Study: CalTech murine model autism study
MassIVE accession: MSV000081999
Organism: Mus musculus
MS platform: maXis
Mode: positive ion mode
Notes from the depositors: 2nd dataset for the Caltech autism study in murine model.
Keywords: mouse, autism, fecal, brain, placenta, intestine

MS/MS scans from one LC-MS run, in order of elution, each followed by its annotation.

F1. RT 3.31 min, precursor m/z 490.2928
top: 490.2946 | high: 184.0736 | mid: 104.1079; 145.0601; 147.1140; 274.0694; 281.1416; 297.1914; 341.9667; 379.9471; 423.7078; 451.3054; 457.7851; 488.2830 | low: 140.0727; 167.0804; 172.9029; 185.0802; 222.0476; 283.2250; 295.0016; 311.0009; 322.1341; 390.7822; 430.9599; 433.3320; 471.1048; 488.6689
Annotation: Peaks explained: 283.2250 C17H31O3+, 185.0802 C9H13O4+, 184.0736 C5H15NO4P+. LPC 16:3, C24H44NO7P, [M+H]+; lysophosphatidylcholine by its class-specific fragments.

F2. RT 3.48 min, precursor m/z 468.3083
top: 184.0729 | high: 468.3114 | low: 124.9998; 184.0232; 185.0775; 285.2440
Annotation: Marker ions: 184.0729 phosphocholine head group. C22H46NO7P, [M+H]+: LPC 14:0 or an isomer (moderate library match). The spectrum gives chain length, not branching or attachment site.

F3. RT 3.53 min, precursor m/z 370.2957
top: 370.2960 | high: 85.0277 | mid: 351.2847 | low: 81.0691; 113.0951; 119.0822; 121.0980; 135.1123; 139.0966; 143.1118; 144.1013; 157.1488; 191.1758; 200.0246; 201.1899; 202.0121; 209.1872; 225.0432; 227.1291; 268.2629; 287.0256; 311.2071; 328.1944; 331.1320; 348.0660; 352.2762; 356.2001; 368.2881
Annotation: Peaks explained: 144.1013 C7H14NO2+, 85.0277 C4H5O2+. Composition C21H40NO4+; not identified further.

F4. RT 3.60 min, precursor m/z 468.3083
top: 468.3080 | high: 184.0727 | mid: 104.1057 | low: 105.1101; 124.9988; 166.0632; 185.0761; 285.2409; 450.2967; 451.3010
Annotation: Fragments: 450.2967 C22H45NO6P+, 184.0727 C5H15NO4P+, 104.1057 C5H14NO+. lysophosphatidylcholine; LPC 14:0; C22H46NO7P; [M+H]+. The spectrum gives chain length, not branching or attachment site.

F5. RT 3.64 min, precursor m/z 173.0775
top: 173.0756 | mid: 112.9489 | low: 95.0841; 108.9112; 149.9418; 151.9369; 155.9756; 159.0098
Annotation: No confident match or formula.
